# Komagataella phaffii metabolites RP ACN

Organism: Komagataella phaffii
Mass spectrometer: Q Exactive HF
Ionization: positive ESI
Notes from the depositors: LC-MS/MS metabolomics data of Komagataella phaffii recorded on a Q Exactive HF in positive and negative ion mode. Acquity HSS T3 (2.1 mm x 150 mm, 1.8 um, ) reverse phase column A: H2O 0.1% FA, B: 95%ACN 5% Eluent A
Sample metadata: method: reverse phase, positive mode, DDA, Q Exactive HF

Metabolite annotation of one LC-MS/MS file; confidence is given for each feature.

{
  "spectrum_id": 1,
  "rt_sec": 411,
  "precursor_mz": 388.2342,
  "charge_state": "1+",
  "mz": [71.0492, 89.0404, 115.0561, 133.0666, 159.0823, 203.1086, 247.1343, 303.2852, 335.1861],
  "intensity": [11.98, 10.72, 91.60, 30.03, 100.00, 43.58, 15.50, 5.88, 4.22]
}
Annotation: Unknown.

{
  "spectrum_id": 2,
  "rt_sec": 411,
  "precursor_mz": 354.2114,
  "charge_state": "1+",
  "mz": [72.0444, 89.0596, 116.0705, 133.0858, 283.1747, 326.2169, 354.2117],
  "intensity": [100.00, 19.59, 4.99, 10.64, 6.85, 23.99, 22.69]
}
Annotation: The ion is C15H32NO8+. Likely class: Carboxylic acids and derivatives.
Assigned peaks: m/z 354.2117 C15H32NO8+ (precursor) | m/z 326.2169 C14H32NO7+ (loss of CO) | m/z 283.1747 C12H27O7+ (loss of C3H5NO) | m/z 133.0858 C6H13O3+ | m/z 116.0705 C5H10NO2+ | m/z 89.0596 C4H9O2+ | m/z 72.0444 C3H6NO+

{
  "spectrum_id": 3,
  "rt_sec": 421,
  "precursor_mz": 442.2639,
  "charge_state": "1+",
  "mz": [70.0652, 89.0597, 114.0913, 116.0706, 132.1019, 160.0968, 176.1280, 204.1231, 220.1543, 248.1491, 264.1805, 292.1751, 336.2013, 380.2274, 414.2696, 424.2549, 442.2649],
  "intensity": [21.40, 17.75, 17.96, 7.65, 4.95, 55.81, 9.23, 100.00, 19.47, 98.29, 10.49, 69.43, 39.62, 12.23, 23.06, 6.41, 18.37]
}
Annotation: Tentative composition C19H40NO10+.
Assigned peaks: m/z 442.2649 C19H40NO10+ (precursor) | m/z 424.2549 C19H38NO9+ (loss of H2O) | m/z 414.2696 C18H40NO9+ (loss of CO) | m/z 380.2274 C17H34NO8+ (loss of C2H6O2) | m/z 336.2013 C15H30NO7+ (loss of C4H10O3) | m/z 292.1751 C13H26NO6+ (loss of C6H14O4) | m/z 264.1805 C12H26NO5+ (loss of C7H14O5) | m/z 248.1491 C11H22NO5+ (loss of C8H18O5) | m/z 220.1543 C10H22NO4+ | m/z 204.1231 C9H18NO4+ | m/z 176.1280 C8H18NO3+ | m/z 160.0968 C7H14NO3+ | m/z 132.1019 C6H14NO2+ | m/z 116.0706 C5H10NO2+ | m/z 114.0913 C6H12NO+ | m/z 89.0597 C4H9O2+ | m/z 70.0652 C4H8N+

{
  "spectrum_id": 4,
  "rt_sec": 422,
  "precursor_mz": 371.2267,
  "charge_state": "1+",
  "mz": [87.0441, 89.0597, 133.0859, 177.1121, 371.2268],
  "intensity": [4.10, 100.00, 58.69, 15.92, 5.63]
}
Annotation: The ion is C16H35O9+. Likely class: Organooxygen compounds.
Assigned peaks: m/z 371.2268 C16H35O9+ (precursor) | m/z 177.1121 C8H17O4+ (loss of C8H18O5) | m/z 133.0859 C6H13O3+ | m/z 89.0597 C4H9O2+ | m/z 87.0441 C4H7O2+

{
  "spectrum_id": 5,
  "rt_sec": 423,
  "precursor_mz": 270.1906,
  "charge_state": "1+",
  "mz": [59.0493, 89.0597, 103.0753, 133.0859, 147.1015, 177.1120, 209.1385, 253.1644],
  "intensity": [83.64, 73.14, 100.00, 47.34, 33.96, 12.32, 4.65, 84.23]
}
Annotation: [M+NH4]+ of C11H24O6: 2,5,8,11,14-Pentaoxahexadecan-16-ol, COCCOCCOCCOCCOCCO.
Assigned peaks: m/z 253.1644 C11H25O6+ (loss of NH3) | m/z 209.1385 C9H21O5+ (loss of C2H7NO) | m/z 177.1120 C8H17O4+ (loss of C3H11NO2) | m/z 147.1015 C7H15O3+ (*CCOCCOCCOC) | m/z 133.0859 C6H13O3+ (loss of C5H15NO3) | m/z 103.0753 C5H11O2+ (*CCOCCOC) | m/z 89.0597 C4H9O2+ (loss of C7H19NO4) | m/z 59.0493 C3H7O+
Ranked candidates for C11H24O6 [M+NH4]+: 2,5,8,11,14-Pentaoxahexadecan-16-ol, COCCOCCOCCOCCOCCO (94%) | not listed (6%)

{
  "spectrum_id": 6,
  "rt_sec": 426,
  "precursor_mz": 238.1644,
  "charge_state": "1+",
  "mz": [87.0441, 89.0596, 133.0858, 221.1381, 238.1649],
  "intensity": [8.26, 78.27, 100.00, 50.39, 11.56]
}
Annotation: The ion is C10H24NO5+. Likely class: Organooxygen compounds.
Assigned peaks: m/z 238.1649 C10H24NO5+ (precursor) | m/z 221.1381 C10H21O5+ (loss of NH3) | m/z 133.0858 C6H13O3+ (loss of C4H11NO2) | m/z 89.0596 C4H9O2+ (loss of C6H15NO3) | m/z 87.0441 C4H7O2+ (loss of C6H17NO3)

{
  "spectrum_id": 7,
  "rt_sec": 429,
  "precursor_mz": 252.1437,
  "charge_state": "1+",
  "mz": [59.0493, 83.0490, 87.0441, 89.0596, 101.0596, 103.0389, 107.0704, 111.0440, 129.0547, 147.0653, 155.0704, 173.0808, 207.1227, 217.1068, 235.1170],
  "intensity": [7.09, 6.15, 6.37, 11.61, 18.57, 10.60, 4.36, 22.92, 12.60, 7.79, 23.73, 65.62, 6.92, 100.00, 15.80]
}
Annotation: The ion is C10H22NO6+.
Assigned peaks: m/z 235.1170 C10H19O6+ (loss of NH3) | m/z 217.1068 C10H17O5+ (loss of H2O + NH3) | m/z 207.1227 C9H19O5+ (loss of CH3NO) | m/z 173.0808 C8H13O4+ (loss of C2H9NO2) | m/z 155.0704 C8H11O3+ (loss of C2H11NO3) | m/z 147.0653 C6H11O4+ (loss of C4H11NO2) | m/z 129.0547 C6H9O3+ (loss of C4H13NO3) | m/z 111.0440 C6H7O2+ (loss of C4H15NO4) | m/z 107.0704 C4H11O3+ (loss of C6H11NO3) | m/z 103.0389 C4H7O3+ (loss of C6H15NO3) | m/z 101.0596 C5H9O2+ (loss of C5H13NO4) | m/z 89.0596 C4H9O2+ (loss of C6H13NO4) | m/z 87.0441 C4H7O2+ (loss of C6H15NO4) | m/z 83.0490 C5H7O+ (loss of C5H15NO5) | m/z 59.0493 C3H7O+ (loss of C7H15NO5)

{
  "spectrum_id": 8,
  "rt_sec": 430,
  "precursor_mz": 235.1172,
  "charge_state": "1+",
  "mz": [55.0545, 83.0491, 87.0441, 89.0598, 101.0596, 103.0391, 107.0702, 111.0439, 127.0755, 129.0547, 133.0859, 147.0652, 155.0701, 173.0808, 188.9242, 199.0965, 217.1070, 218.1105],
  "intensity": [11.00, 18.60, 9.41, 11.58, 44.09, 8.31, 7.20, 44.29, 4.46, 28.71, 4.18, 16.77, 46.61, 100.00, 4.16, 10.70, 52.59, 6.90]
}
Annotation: The ion is C10H19O6+. Likely class: Hydroxy acids and derivatives. Co-elutes with 7, which gives this ion as a fragment: possibly formed in the source.
Assigned peaks: m/z 217.1070 C10H17O5+ (loss of H2O) | m/z 199.0965 C10H15O4+ (loss of 2 H2O) | m/z 173.0808 C8H13O4+ (loss of C2H6O2) | m/z 155.0701 C8H11O3+ (loss of C2H8O3) | m/z 147.0652 C6H11O4+ (loss of C4H8O2) | m/z 133.0859 C6H13O3+ (loss of C4H6O3) | m/z 129.0547 C6H9O3+ (loss of C4H10O3) | m/z 127.0755 C7H11O2+ (loss of C3H8O4) | m/z 111.0439 C6H7O2+ (loss of C4H12O4) | m/z 107.0702 C4H11O3+ (loss of C6H8O3) | m/z 103.0391 C4H7O3+ (loss of C6H12O3) | m/z 101.0596 C5H9O2+ (loss of C5H10O4) | m/z 89.0598 C4H9O2+ (loss of C6H10O4) | m/z 87.0441 C4H7O2+ (loss of C6H12O4) | m/z 83.0491 C5H7O+ (loss of C5H12O5) | m/z 55.0545 C4H7+ (loss of C6H12O6)

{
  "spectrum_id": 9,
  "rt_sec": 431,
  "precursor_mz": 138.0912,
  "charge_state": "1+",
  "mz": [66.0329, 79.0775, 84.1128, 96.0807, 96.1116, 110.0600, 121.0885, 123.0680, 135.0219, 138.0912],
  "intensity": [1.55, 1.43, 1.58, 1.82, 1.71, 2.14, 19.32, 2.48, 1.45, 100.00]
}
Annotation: Ion C8H12NO+, likely [M+H]+ of C8H11NO; structure open.
Assigned peaks: m/z 138.0912 C8H12NO+ (precursor) | m/z 123.0680 C7H9NO+• | m/z 121.0885 C8H11N+• | m/z 110.0600 C6H8NO+ (loss of C2H4) | m/z 96.0807 C6H10N+ (loss of C2H2O) | m/z 66.0329 C4H4N+ (loss of C4H8O)
Ranked candidates: N,N-Dimethylaniline N-oxide, C[N+](C)([O-])c1ccccc1 as [M+H]+ (30%) | 1-hydroxy-2,3,4-trimethylpyridin-1-ium, Cc1cc[n+](O)c(C)c1C as [M]+ (5%) | 3,4,5-trimethyl-1-oxidopyridin-1-ium, Cc1c[n+]([O-])cc(C)c1C as [M+H]+ (4%) | not listed (61%)

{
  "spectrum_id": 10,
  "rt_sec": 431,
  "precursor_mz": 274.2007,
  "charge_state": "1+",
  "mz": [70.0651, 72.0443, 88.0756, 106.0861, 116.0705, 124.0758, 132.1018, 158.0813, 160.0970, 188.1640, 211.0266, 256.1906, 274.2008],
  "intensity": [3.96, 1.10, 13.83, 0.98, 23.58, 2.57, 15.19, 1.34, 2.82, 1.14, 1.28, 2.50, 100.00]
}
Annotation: The ion is C14H28NO4+.
Assigned peaks: m/z 274.2008 C14H28NO4+ (precursor) | m/z 256.1906 C14H26NO3+ (loss of H2O) | m/z 188.1640 C10H22NO2+ (loss of C4H6O2) | m/z 160.0970 C7H14NO3+ (loss of C7H14O) | m/z 158.0813 C7H12NO3+ (loss of C7H16O) | m/z 132.1018 C6H14NO2+ (loss of C8H14O2) | m/z 124.0758 C7H10NO+ (loss of C7H18O3) | m/z 116.0705 C5H10NO2+ (loss of C9H18O2) | m/z 106.0861 C4H12NO2+ (loss of C10H16O2) | m/z 88.0756 C4H10NO+ (loss of C10H18O3) | m/z 72.0443 C3H6NO+ | m/z 70.0651 C4H8N+

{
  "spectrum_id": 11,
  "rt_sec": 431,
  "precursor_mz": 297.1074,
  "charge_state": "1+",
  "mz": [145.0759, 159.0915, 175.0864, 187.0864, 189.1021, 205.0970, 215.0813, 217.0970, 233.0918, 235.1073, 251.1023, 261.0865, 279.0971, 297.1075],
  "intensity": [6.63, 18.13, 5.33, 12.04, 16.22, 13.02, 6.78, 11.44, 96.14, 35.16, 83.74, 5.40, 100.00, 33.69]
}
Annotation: Ion C13H17N2O6+, likely [M+H]+ of C13H16N2O6; structure open.
Assigned peaks: m/z 297.1075 C13H17N2O6+ (precursor) | m/z 279.0971 C13H15N2O5+ (loss of H2O) | m/z 261.0865 C13H13N2O4+ (loss of 2 H2O) | m/z 251.1023 C12H15N2O4+ (loss of CH2O2) | m/z 235.1073 C12H15N2O3+ (loss of CH2O3) | m/z 233.0918 C12H13N2O3+ (loss of CH2O2 + H2O) | m/z 217.0970 C12H13N2O2+ (loss of CH4O4) | m/z 215.0813 C12H11N2O2+ (loss of CH6O4) | m/z 205.0970 C11H13N2O2+ (loss of C2H4O4) | m/z 189.1021 C11H13N2O+ (loss of C2H4O5) | m/z 187.0864 C11H11N2O+ (loss of C2H6O5) | m/z 175.0864 C10H11N2O+ (loss of C3H6O5) | m/z 159.0915 C10H11N2+ (loss of C3H6O6) | m/z 145.0759 C9H9N2+ (loss of C4H8O6)
Ranked candidates for C13H16N2O6 [M+H]+: Cc1ncc(CO)c(C=NC(CCC(=O)O)C(=O)O)c1O (7%) | O=C(O)CCC(N=CC=C1C=C(C(=O)O)NCC1)C(=O)O (3%) | O=C(O)CCc1cnc(CCC(=O)O)c(CCC(=O)O)n1 (in silico) (3%) | not listed (87%)

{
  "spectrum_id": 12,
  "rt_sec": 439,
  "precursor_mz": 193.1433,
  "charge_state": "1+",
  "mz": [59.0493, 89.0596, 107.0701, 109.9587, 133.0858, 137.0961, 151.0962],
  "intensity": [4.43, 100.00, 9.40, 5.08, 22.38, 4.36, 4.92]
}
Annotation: Ion C9H21O4+, likely [M+H]+ of C9H20O4; structure open. Likely class: Organooxygen compounds.
Assigned peaks: m/z 151.0962 C6H15O4+ (loss of C3H6) | m/z 133.0858 C6H13O3+ (loss of C3H8O) | m/z 107.0701 C4H11O3+ (loss of C5H10O) | m/z 89.0596 C4H9O2+ (loss of C5H12O2) | m/z 59.0493 C3H7O+ (loss of C6H14O3)

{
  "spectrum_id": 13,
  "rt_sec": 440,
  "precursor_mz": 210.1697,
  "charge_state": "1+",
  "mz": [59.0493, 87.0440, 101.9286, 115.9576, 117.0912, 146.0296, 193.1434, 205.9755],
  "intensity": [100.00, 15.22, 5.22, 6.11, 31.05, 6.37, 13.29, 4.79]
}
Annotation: Ion C9H24NO4+, likely [M+NH4]+ of C9H20O4; structure open.
Assigned peaks: m/z 193.1434 C9H21O4+ (loss of NH3) | m/z 117.0912 C6H13O2+ (loss of C3H11NO2) | m/z 87.0440 C4H7O2+ (loss of C5H17NO2) | m/z 59.0493 C3H7O+ (loss of C6H17NO3)
Ranked candidates for C9H20O4 [M+NH4]+: 1-[2-(2-hydroxypropoxy)propoxy]propan-2-ol, CC(O)COCC(C)OCC(C)O (14%) | 3-[3-(3-hydroxypropoxy)propoxy]propan-1-ol, OCCCOCCCOCCCO (12%) | 2-[2-(2-hydroxypropoxy)propoxy]propan-1-ol, CC(O)COC(C)COC(C)CO (7%) | not listed (67%)

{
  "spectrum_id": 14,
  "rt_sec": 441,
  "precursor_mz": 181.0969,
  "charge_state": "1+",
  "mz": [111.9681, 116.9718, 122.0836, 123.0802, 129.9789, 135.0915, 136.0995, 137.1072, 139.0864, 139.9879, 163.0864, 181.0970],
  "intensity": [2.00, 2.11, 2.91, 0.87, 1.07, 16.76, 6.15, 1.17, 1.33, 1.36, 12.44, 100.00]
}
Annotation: The ion is C9H13N2O2+.
Assigned peaks: m/z 181.0970 C9H13N2O2+ (precursor) | m/z 163.0864 C9H11N2O+ (loss of H2O) | m/z 139.0864 C7H11N2O+ (loss of C2H2O) | m/z 137.1072 C8H13N2+ (loss of CO2) | m/z 136.0995 C8H12N2+• | m/z 135.0915 C8H11N2+ (loss of CH2O2) | m/z 123.0802 C8H11O+ (loss of CH2N2O) | m/z 122.0836 C7H10N2+•

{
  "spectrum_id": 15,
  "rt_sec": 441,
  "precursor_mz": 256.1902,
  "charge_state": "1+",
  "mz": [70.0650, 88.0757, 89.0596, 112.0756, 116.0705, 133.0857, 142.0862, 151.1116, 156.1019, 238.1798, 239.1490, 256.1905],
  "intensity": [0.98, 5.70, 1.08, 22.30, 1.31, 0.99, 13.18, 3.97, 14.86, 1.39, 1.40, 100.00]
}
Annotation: The ion is C14H26NO3+.
Assigned peaks: m/z 256.1905 C14H26NO3+ (precursor) | m/z 238.1798 C14H24NO2+ (loss of H2O) | m/z 156.1019 C8H14NO2+ (loss of C6H12O) | m/z 151.1116 C10H15O+ (loss of C4H11NO2) | m/z 142.0862 C7H12NO2+ (loss of C7H14O) | m/z 116.0705 C5H10NO2+ (loss of C9H16O) | m/z 112.0756 C6H10NO+ (loss of C8H16O2) | m/z 88.0757 C4H10NO+ (loss of C10H16O2) | m/z 70.0650 C4H8N+ (loss of C10H18O3)

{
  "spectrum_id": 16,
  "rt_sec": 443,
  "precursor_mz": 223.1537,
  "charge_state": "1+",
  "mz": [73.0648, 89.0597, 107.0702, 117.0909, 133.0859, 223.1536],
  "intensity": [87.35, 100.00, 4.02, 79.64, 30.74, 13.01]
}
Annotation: The ion is C10H23O5+.
Assigned peaks: m/z 223.1536 C10H23O5+ (precursor) | m/z 133.0859 C6H13O3+ (loss of C4H10O2) | m/z 117.0909 C6H13O2+ (loss of C4H10O3) | m/z 107.0702 C4H11O3+ (loss of C6H12O2) | m/z 89.0597 C4H9O2+ (loss of C6H14O3) | m/z 73.0648 C4H9O+ (loss of C6H14O4)

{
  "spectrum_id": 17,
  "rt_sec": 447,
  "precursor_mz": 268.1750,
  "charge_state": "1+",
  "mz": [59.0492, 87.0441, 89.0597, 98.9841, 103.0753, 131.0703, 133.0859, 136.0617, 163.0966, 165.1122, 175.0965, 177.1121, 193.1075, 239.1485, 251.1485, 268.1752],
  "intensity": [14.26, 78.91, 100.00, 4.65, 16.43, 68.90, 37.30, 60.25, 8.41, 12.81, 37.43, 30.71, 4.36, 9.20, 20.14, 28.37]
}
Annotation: Ion C11H26NO6+, likely [M+NH4]+ of C11H22O6; structure open.
Assigned peaks: m/z 268.1752 C11H26NO6+ (precursor) | m/z 251.1485 C11H23O6+ (loss of NH3) | m/z 239.1485 C10H23O6+ (loss of CH3N) | m/z 193.1075 C8H17O5+ (loss of C3H9NO) | m/z 177.1121 C8H17O4+ (loss of C3H9NO2) | m/z 175.0965 C8H15O4+ (loss of C3H11NO2) | m/z 165.1122 C7H17O4+ (loss of C4H9NO2) | m/z 163.0966 C7H15O4+ (loss of C4H11NO2) | m/z 133.0859 C6H13O3+ (loss of C5H13NO3) | m/z 131.0703 C6H11O3+ (loss of C5H15NO3) | m/z 103.0753 C5H11O2+ (loss of C6H15NO4) | m/z 89.0597 C4H9O2+ (loss of C7H17NO4) | m/z 87.0441 C4H7O2+ (loss of C7H19NO4) | m/z 59.0492 C3H7O+
Ranked candidates for C11H22O6 [M+NH4]+: COCCOCCOCCOCCOCC=O (22%) | methyl 3-[2-[2-(2-methoxyethoxy)ethoxy]ethoxy]propanoate, COCCOCCOCCOCCC(=O)OC (14%) | not listed (64%)

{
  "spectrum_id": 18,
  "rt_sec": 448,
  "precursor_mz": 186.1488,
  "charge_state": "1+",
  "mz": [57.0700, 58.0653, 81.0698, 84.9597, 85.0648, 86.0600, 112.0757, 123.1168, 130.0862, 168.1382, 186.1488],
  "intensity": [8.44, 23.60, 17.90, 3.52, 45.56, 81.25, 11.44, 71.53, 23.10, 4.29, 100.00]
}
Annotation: The ion is C10H20NO2+.
Assigned peaks: m/z 186.1488 C10H20NO2+ (precursor) | m/z 168.1382 C10H18NO+ (loss of H2O) | m/z 130.0862 C6H12NO2+ (loss of C4H8) | m/z 123.1168 C9H15+ (loss of CH5NO2) | m/z 112.0757 C6H10NO+ (loss of C4H10O) | m/z 86.0600 C4H8NO+ (loss of C6H12O) | m/z 85.0648 C5H9O+ (loss of C5H11NO) | m/z 81.0698 C6H9+ (loss of C4H11NO2) | m/z 58.0653 C3H8N+ (loss of C7H12O2) | m/z 57.0700 C4H9+ (loss of C6H11NO2)
